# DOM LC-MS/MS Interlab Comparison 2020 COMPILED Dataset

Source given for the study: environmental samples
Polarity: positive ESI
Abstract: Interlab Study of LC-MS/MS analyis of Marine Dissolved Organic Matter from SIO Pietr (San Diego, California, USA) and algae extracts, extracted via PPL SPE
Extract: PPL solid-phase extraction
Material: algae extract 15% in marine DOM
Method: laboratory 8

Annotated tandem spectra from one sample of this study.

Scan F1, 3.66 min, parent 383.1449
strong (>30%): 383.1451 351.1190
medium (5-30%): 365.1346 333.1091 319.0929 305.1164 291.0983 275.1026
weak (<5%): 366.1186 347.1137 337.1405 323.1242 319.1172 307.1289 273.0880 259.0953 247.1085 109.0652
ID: C17H23N2O8+; most likely C17H22N2O8 as [M+H]+. No structure assigned. Confidence 0.89.
Annotated peaks: 383.1451 precursor; 366.1186 C17H20NO8+ loss of NH3; 365.1346 C17H21N2O7+ loss of H2O; 351.1190 C16H19N2O7+ loss of CH4O; 337.1405 C16H21N2O6+ loss of CH2O2; 333.1091 C16H17N2O6+ loss of CH6O2; 323.1242 C15H19N2O6+ loss of C2H4O2; 319.0929 C15H15N2O6+ loss of C2H8O2; 307.1289 C15H19N2O5+ loss of C2H4O3; 291.0983 C14H15N2O5+ loss of C3H8O3; 275.1026 C14H15N2O4+; 273.0880 C14H13N2O4+; 247.1085 C13H15N2O3+; 109.0652 C7H9O+

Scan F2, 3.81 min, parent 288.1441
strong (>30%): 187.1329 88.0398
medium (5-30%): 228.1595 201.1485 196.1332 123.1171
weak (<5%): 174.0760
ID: The ion is C13H22NO6+. Confidence 0.97.
Annotated peaks: 201.1485 C11H21O3+ loss of C2HNO3; 196.1332 C11H18NO2+ loss of C2H4O4; 187.1329 C10H19O3+; 174.0760 C7H12NO4+; 123.1171 C9H15+; 88.0398 C3H6NO2+

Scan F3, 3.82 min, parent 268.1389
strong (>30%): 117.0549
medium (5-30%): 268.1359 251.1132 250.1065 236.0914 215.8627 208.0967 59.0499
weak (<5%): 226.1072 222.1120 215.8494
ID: C10H22NO7+; most likely C10H18O7 as [M+NH4]+. No structure assigned. Likely class: Carboxylic acids and derivatives. Confidence 0.96.
Annotated peaks: 251.1132 C10H19O7+ loss of NH3; 117.0549 C5H9O3+; 59.0499 C3H7O+

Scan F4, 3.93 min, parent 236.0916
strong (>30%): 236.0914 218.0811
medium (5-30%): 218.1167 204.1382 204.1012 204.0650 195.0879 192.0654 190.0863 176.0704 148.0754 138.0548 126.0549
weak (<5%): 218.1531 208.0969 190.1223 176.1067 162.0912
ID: The ion is C12H14NO4+. Confidence 1.00.
Annotated peaks: 236.0914 precursor; 218.0811 C12H12NO3+ loss of H2O; 208.0969 C11H14NO3+ loss of CO; 192.0654 C10H10NO3+ loss of C2H4O; 190.0863 C11H12NO2+ loss of CH2O2; 176.0704 C10H10NO2+ loss of C2H4O2; 162.0912 C10H12NO+ loss of C2H2O3; 148.0754 C9H10NO+ loss of C3H4O3; 138.0548 C7H8NO2+ loss of C5H6O2; 126.0549 C6H8NO2+

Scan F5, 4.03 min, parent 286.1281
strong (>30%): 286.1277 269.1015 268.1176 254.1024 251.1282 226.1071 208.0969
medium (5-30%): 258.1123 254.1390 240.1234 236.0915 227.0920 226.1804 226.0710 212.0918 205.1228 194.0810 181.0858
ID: The ion is C13H20NO6+. Confidence 0.99.
Annotated peaks: 286.1277 precursor; 268.1176 C13H18NO5+ loss of H2O; 254.1024 C12H16NO5+ loss of CH4O; 240.1234 C12H18NO4+ loss of CH2O2; 236.0915 C12H14NO4+ loss of CH6O2; 227.0920 C11H15O5+ loss of C2H5NO; 226.1071 C11H16NO4+ loss of C2H4O2; 226.0710 C10H12NO5+ loss of C3H8O; 212.0918 C10H14NO4+ loss of C3H6O2; 208.0969 C11H14NO3+ loss of C2H6O3; 194.0810 C10H12NO3+ loss of C3H8O3; 181.0858 C10H13O3+

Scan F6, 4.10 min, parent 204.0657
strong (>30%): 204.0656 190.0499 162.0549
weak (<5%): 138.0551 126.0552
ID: C11H10NO3+; most likely C11H9NO3 as [M+H]+. No structure assigned. Confidence 0.96.
Structure candidates for C11H9NO3 [M+H]+, most likely first: 25% methyl 4-oxo-1H-quinoline-2-carboxylate, COC(=O)c1cc(=O)c2ccccc2[nH]1; 75% something else
Annotated peaks: 204.0656 precursor; 190.0499 C10H8NO3+ loss of CH2; 162.0549 C9H8NO2+ loss of C2H2O; 138.0551 C7H8NO2+ loss of C4H2O

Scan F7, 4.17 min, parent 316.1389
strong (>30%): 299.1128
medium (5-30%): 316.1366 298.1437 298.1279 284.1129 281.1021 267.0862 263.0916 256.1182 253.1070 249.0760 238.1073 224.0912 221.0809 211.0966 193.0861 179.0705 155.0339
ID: The ion is C14H22NO7+. Confidence 0.99.
Annotated peaks: 316.1366 precursor; 299.1128 C14H19O7+ loss of NH3; 284.1129 C13H18NO6+ loss of CH4O; 281.1021 C14H17O6+ loss of H2O + NH3; 267.0862 C13H15O6+ loss of CH7NO; 263.0916 C14H15O5+ loss of 2 H2O + NH3; 256.1182 C12H18NO5+ loss of C2H4O2; 253.1070 C13H17O5+ loss of CH5NO2; 249.0760 C13H13O5+ loss of CH9NO2; 238.1073 C12H16NO4+ loss of C2H6O3; 224.0912 C11H14NO4+ loss of C3H8O3; 221.0809 C12H13O4+ loss of C2H9NO3; 211.0966 C11H15O4+; 193.0861 C11H13O3+; 179.0705 C10H11O3+; 155.0339 C7H7O4+

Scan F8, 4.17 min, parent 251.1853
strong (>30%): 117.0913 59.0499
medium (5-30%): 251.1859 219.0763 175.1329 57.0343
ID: C12H27O5+; most likely C12H26O5 as [M+H]+. No structure assigned. Likely class: Organooxygen compounds. Confidence 0.96.
Structure candidates for C12H26O5 [M+H]+, most likely first: 23% Tetrapropylene glycol, CC(O)COC(C)COC(C)COC(C)CO; 11% CC(O)COCC(C)OC(C)COCC(C)O; 66% something else
Annotated peaks: 251.1859 precursor; 175.1329 C9H19O3+ loss of C3H8O2; 117.0913 C6H13O2+; 59.0499 C3H7O+; 57.0343 C3H5O+

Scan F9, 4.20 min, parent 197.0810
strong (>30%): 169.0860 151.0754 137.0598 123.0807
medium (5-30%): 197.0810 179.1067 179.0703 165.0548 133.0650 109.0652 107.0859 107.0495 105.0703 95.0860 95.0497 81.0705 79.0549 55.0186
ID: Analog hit: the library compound | CC(C(=O)O)=C1CCC2(C)CCC(=O)C(C)C2C1=O | [M+H]+ | delta -68.0626 | -C5H8. So [M+H]+ of C10H12O4. Treat the relationship as a lead only.
Annotated peaks: 197.0810 precursor; 179.0703 C10H11O3+ loss of H2O; 169.0860 C9H13O3+ loss of CO; 151.0754 C9H11O2+ loss of CH2O2; 137.0598 C8H9O2+ loss of C2H4O2; 133.0650 C9H9O+ loss of CH2O2 + H2O; 123.0807 C8H11O+ loss of C2H2O3; 109.0652 C7H9O+ loss of C3H4O3; 107.0859 C8H11+ loss of C2H2O4; 107.0495 C7H7O+ loss of C3H6O3; 105.0703 C8H9+ loss of C2H4O4; 95.0860 C7H11+; 95.0497 C6H7O+; 81.0705 C6H9+; 79.0549 C6H7+; 55.0186 C3H3O+

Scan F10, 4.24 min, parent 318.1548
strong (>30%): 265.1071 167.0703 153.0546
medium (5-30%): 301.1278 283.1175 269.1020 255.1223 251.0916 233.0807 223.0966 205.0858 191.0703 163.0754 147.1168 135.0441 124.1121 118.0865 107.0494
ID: C14H24NO7+; most likely C14H20O7 as [M+NH4]+. No structure assigned. Confidence 0.96.
Annotated peaks: 283.1175 C14H19O6+ loss of H2O + NH3; 269.1020 C13H17O6+ loss of CH7NO; 265.1071 C14H17O5+ loss of 2 H2O + NH3; 251.0916 C13H15O5+ loss of CH9NO2; 233.0807 C13H13O4+ loss of CH11NO3; 223.0966 C12H15O4+ loss of C2H9NO3; 205.0858 C12H13O3+; 191.0703 C11H11O3+; 167.0703 C9H11O3+; 163.0754 C10H11O2+; 153.0546 C8H9O3+; 147.1168 C11H15+; 135.0441 C8H7O2+; 107.0494 C7H7O+

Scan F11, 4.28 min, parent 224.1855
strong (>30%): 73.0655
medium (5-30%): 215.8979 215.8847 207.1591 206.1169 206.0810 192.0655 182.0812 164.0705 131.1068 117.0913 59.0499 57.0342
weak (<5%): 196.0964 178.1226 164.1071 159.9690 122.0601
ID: C10H26NO4+; most likely C10H22O4 as [M+NH4]+. No structure assigned. Likely class: Organooxygen compounds. Confidence 0.96.
Annotated peaks: 207.1591 C10H23O4+ loss of NH3; 131.1068 C7H15O2+ loss of C3H11NO2; 117.0913 C6H13O2+; 73.0655 C4H9O+; 59.0499 C3H7O+; 57.0342 C3H5O+

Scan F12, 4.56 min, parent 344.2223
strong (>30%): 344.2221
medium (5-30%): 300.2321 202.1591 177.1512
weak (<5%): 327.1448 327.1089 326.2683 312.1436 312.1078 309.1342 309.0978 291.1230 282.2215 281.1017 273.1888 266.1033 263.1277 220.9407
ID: The ion is C21H30NO3+. Confidence 0.94.
Annotated peaks: 344.2221 precursor; 300.2321 C20H30NO+ loss of CO2; 282.2215 C20H28N+ loss of CH2O3; 202.1591 C14H20N+; 177.1512 C12H19N+•

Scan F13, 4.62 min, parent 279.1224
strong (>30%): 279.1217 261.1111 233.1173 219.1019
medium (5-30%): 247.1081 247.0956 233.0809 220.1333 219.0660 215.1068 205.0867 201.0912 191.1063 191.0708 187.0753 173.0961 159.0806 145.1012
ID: The ion is C15H19O5+. Confidence 1.00.
Annotated peaks: 279.1217 precursor; 233.1173 C14H17O3+ loss of CH2O2; 233.0809 C13H13O4+ loss of C2H6O; 219.1019 C13H15O3+ loss of C2H4O2; 219.0660 C12H11O4+ loss of C3H8O; 215.1068 C14H15O2+ loss of CH2O2 + H2O; 205.0867 C12H13O3+ loss of C3H6O2; 201.0912 C13H13O2+ loss of C2H6O3; 191.1063 C12H15O2+ loss of C3H4O3; 191.0708 C11H11O3+ loss of C4H8O2; 187.0753 C12H11O2+ loss of C3H8O3; 173.0961 C12H13O+; 159.0806 C11H11O+; 145.1012 C11H13+

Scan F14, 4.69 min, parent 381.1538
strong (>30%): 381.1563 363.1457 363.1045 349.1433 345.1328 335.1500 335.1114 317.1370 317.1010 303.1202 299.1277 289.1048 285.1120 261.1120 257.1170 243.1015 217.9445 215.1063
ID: C19H25O8+; most likely C19H24O8 as [M+H]+. No structure assigned. Confidence 0.94.
Annotated peaks: 381.1563 precursor; 363.1457 C19H23O7+ loss of H2O; 335.1500 C18H23O6+ loss of CH2O2; 299.1277 C18H19O4+ loss of CH6O4; 285.1120 C17H17O4+ loss of C2H8O4; 261.1120 C15H17O4+; 257.1170 C16H17O3+; 243.1015 C15H15O3+; 215.1063 C14H15O2+

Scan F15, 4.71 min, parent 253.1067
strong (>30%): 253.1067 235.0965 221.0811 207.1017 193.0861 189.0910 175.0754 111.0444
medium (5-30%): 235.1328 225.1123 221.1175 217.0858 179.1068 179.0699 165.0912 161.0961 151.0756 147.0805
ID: The ion is C13H17O5+. Confidence 1.00.
Annotated peaks: 253.1067 precursor; 235.0965 C13H15O4+ loss of H2O; 225.1123 C12H17O4+ loss of CO; 221.0811 C12H13O4+ loss of CH4O; 217.0858 C13H13O3+ loss of 2 H2O; 207.1017 C12H15O3+ loss of CH2O2; 193.0861 C11H13O3+ loss of C2H4O2; 189.0910 C12H13O2+ loss of CH2O2 + H2O; 179.1068 C11H15O2+ loss of C2H2O3; 179.0699 C10H11O3+ loss of C3H6O2; 175.0754 C11H11O2+ loss of C2H6O3; 165.0912 C10H13O2+ loss of C3H4O3; 161.0961 C11H13O+ loss of C2H4O4; 151.0756 C9H11O2+; 147.0805 C10H11O+; 111.0444 C6H7O2+

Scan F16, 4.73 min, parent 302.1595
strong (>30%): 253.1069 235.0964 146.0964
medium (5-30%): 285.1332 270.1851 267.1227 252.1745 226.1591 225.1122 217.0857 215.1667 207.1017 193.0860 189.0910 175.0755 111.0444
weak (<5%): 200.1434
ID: The ion is C14H24NO6+. Confidence 1.00.
Annotated peaks: 285.1332 C14H21O6+ loss of NH3; 267.1227 C14H19O5+ loss of H2O + NH3; 253.1069 C13H17O5+ loss of CH7NO; 235.0964 C13H15O4+ loss of CH9NO2; 225.1122 C12H17O4+ loss of C2H7NO2; 217.0857 C13H13O3+ loss of CH11NO3; 207.1017 C12H15O3+ loss of C2H9NO3; 193.0860 C11H13O3+; 189.0910 C12H13O2+; 175.0755 C11H11O2+; 111.0444 C6H7O2+

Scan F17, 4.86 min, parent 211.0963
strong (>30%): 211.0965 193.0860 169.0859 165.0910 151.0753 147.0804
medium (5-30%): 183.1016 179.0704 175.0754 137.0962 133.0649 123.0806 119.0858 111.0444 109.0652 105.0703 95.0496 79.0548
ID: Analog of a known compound (CC(C(=O)O)=C1CCC2(C)CCC(=O)C(C)C2C1=O); mass difference -54.0470, -C4H6. So [M+H]+ of C11H14O4. The formula is firmer than the structure.
Annotated peaks: 211.0965 precursor; 193.0860 C11H13O3+ loss of H2O; 183.1016 C10H15O3+ loss of CO; 175.0754 C11H11O2+ loss of 2 H2O; 165.0910 C10H13O2+ loss of CH2O2; 151.0753 C9H11O2+ loss of C2H4O2; 147.0804 C10H11O+ loss of CH2O2 + H2O; 137.0962 C9H13O+ loss of C2H2O3; 123.0806 C8H11O+ loss of C3H4O3; 119.0858 C9H11+ loss of C2H4O4; 109.0652 C7H9O+; 105.0703 C8H9+; 95.0496 C6H7O+; 79.0548 C6H7+

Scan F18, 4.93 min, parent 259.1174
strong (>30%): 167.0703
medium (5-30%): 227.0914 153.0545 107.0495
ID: C12H19O6+; most likely C12H18O6 as [M+H]+. No structure assigned. Confidence 0.96.
Annotated peaks: 227.0914 C11H15O5+ loss of CH4O; 167.0703 C9H11O3+ loss of C3H8O3; 153.0545 C8H9O3+; 107.0495 C7H7O+

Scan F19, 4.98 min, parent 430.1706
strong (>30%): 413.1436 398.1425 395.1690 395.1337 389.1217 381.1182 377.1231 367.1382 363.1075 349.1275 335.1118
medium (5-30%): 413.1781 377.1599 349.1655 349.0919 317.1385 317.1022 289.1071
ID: C19H28NO10+; most likely C19H24O10 as [M+NH4]+. No structure assigned. Confidence 0.94.
Annotated peaks: 395.1337 C19H23O9+ loss of H2O + NH3; 381.1182 C18H21O9+ loss of CH7NO; 377.1231 C19H21O8+ loss of 2 H2O + NH3; 363.1075 C18H19O8+ loss of CH9NO2; 349.0919 C17H17O8+ loss of C2H11NO2; 317.1385 C18H21O5+; 317.1022 C17H17O6+; 289.1071 C16H17O5+

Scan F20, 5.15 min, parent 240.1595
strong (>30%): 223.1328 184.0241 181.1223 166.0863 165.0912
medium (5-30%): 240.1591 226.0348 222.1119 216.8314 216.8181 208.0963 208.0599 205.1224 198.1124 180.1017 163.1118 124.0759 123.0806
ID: The ion is C13H22NO3+. Confidence 1.00.
Annotated peaks: 240.1591 precursor; 223.1328 C13H19O3+ loss of NH3; 205.1224 C13H17O2+ loss of H2O + NH3; 198.1124 C10H16NO3+ loss of C3H6; 181.1223 C11H17O2+ loss of C2H5NO; 180.1017 C10H14NO2+ loss of C3H8O; 166.0863 C9H12NO2+ loss of C4H10O; 165.0912 C10H13O2+ loss of C3H9NO; 163.1118 C11H15O+ loss of C2H7NO2; 123.0806 C8H11O+

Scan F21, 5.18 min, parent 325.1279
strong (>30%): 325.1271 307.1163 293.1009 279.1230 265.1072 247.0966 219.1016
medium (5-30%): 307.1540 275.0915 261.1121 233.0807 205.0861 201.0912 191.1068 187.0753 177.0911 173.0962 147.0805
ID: The ion is C16H21O7+. Confidence 1.00.
Annotated peaks: 325.1271 precursor; 279.1230 C15H19O5+ loss of CH2O2; 275.0915 C15H15O5+ loss of CH6O2; 265.1072 C14H17O5+ loss of C2H4O2; 261.1121 C15H17O4+ loss of CH2O2 + H2O; 247.0966 C14H15O4+ loss of C2H6O3; 233.0807 C13H13O4+ loss of C3H8O3; 219.1016 C13H15O3+; 205.0861 C12H13O3+; 201.0912 C13H13O2+; 191.1068 C12H15O2+; 187.0753 C12H11O2+; 177.0911 C11H13O2+; 173.0962 C12H13O+; 147.0805 C10H11O+

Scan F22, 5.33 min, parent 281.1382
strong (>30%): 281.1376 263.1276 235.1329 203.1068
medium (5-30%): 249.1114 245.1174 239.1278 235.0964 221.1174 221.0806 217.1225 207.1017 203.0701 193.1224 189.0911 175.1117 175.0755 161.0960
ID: The ion is C15H21O5+. Confidence 1.00.
Annotated peaks: 281.1376 precursor; 263.1276 C15H19O4+ loss of H2O; 245.1174 C15H17O3+ loss of 2 H2O; 239.1278 C13H19O4+ loss of C2H2O; 235.1329 C14H19O3+ loss of CH2O2; 235.0964 C13H15O4+ loss of C2H6O; 221.1174 C13H17O3+ loss of C2H4O2; 221.0806 C12H13O4+ loss of C3H8O; 217.1225 C14H17O2+ loss of CH2O2 + H2O; 207.1017 C12H15O3+ loss of C3H6O2; 203.1068 C13H15O2+ loss of C2H6O3; 203.0701 C12H11O3+ loss of C3H10O2; 193.1224 C12H17O2+ loss of C3H4O3; 189.0911 C12H13O2+ loss of C3H8O3; 175.1117 C12H15O+; 175.0755 C11H11O2+; 161.0960 C11H13O+

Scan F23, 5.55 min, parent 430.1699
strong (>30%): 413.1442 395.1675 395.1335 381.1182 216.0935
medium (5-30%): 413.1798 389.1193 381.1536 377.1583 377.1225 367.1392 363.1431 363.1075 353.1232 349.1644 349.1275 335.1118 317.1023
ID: C19H28NO10+; most likely C19H24O10 as [M+NH4]+. No structure assigned. Confidence 0.93.
Annotated peaks: 413.1442 C19H25O10+ loss of NH3; 395.1335 C19H23O9+ loss of H2O + NH3; 381.1182 C18H21O9+ loss of CH7NO; 367.1392 C18H23O8+ loss of CH5NO2; 363.1075 C18H19O8+ loss of CH9NO2; 353.1232 C17H21O8+ loss of C2H7NO2; 317.1023 C17H17O6+; 216.0935 C17H12+•

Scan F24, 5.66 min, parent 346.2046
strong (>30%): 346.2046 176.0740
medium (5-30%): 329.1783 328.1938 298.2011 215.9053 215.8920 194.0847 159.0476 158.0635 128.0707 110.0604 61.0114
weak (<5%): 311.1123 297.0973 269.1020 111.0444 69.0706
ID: Level 4: C17H31NO4S | [M+H]+.
Annotated peaks: 346.2046 precursor; 329.1783 C17H29O4S+ loss of NH3; 328.1938 C17H30NO3S+ loss of H2O; 298.2011 C16H28NO4+ loss of CH4S; 194.0847 C7H16NO3S+; 176.0740 C7H14NO2S+; 159.0476 C7H11O2S+; 158.0635 C7H12NOS+; 128.0707 C6H10NO2+; 111.0444 C6H7O2+; 110.0604 C6H8NO+; 69.0706 C5H9+; 61.0114 C2H5S+

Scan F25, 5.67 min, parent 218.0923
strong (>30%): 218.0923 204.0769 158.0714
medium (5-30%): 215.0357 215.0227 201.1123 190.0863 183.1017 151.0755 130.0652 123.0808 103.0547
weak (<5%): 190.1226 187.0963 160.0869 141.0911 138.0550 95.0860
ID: C11H12N3O2+; most likely C11H11N3O2 as [M+H]+. No structure assigned. Confidence 0.85.
Annotated peaks: 218.0923 precursor; 204.0769 C10H10N3O2+ loss of CH2; 160.0869 C9H10N3+ loss of C2H2O2; 158.0714 C9H8N3+ loss of C2H4O2; 151.0755 C9H11O2+ loss of C2HN3; 138.0550 C7H8NO2+ loss of C4H4N2; 130.0652 C9H8N+ loss of C2H4N2O2; 123.0808 C8H11O+ loss of C3HN3O; 103.0547 C8H7+

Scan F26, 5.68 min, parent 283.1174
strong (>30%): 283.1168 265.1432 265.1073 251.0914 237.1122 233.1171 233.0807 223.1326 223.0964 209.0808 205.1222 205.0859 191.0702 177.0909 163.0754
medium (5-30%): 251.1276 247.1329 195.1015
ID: The ion is C14H19O6+. Confidence 1.00.
Annotated peaks: 283.1168 precursor; 265.1073 C14H17O5+ loss of H2O; 251.0914 C13H15O5+ loss of CH4O; 237.1122 C13H17O4+ loss of CH2O2; 233.0807 C13H13O4+ loss of CH6O2; 223.0964 C12H15O4+ loss of C2H4O2; 209.0808 C11H13O4+ loss of C3H6O2; 205.1222 C13H17O2+ loss of CH2O4; 205.0859 C12H13O3+ loss of C2H6O3; 195.1015 C11H15O3+ loss of C3H4O3; 191.0702 C11H11O3+ loss of C3H8O3; 177.0909 C11H13O2+; 163.0754 C10H11O2+

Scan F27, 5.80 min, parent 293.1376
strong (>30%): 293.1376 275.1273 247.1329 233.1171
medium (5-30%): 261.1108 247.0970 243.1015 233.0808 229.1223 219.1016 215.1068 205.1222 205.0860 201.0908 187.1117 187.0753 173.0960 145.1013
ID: The ion is C16H21O5+. Confidence 0.99.
Annotated peaks: 293.1376 precursor; 247.1329 C15H19O3+ loss of CH2O2; 247.0970 C14H15O4+ loss of C2H6O; 243.1015 C15H15O3+ loss of CH6O2; 233.1171 C14H17O3+ loss of C2H4O2; 233.0808 C13H13O4+ loss of C3H8O; 229.1223 C15H17O2+ loss of CH2O2 + H2O; 219.1016 C13H15O3+ loss of C3H6O2; 215.1068 C14H15O2+ loss of C2H6O3; 205.1222 C13H17O2+ loss of C3H4O3; 205.0860 C12H13O3+ loss of C4H8O2; 201.0908 C13H13O2+ loss of C3H8O3; 187.1117 C13H15O+; 187.0753 C12H11O2+; 173.0960 C12H13O+; 145.1013 C11H13+

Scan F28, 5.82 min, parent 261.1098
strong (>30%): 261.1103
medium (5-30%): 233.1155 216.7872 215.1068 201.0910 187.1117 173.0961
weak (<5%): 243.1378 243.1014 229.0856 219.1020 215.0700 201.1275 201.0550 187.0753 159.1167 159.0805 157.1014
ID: The ion is C13H18NaO4+. Another ion of the same compound would help confirm this. Confidence 0.97.
Annotated peaks: 261.1103 precursor; 233.1155 C12H18NaO3+ loss of CO; 219.1020 C13H15O3+ loss of H3NaO; 201.0910 C13H13O2+ loss of H5NaO2; 187.1117 C13H15O+ loss of H3NaO3; 187.0753 C12H11O2+ loss of CH7NaO2; 173.0961 C12H13O+ loss of CH5NaO3; 159.1167 C12H15+; 159.0805 C11H11O+; 157.1014 C12H13+

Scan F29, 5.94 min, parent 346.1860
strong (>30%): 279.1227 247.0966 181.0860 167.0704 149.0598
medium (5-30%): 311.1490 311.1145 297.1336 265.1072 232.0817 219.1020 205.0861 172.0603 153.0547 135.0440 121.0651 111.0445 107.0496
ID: C16H28NO7+; most likely C16H24O7 as [M+NH4]+. No structure assigned. Confidence 0.98.
Annotated peaks: 311.1490 C16H23O6+ loss of H2O + NH3; 297.1336 C15H21O6+ loss of CH7NO; 279.1227 C15H19O5+ loss of CH9NO2; 265.1072 C14H17O5+ loss of C2H11NO2; 247.0966 C14H15O4+ loss of C2H13NO3; 232.0817 C9H14NO6+; 219.1020 C13H15O3+; 181.0860 C10H13O3+; 172.0603 C7H10NO4+; 167.0704 C9H11O3+; 153.0547 C8H9O3+; 149.0598 C9H9O2+; 135.0440 C8H7O2+; 121.0651 C8H9O+; 111.0445 C6H7O2+; 107.0496 C7H7O+
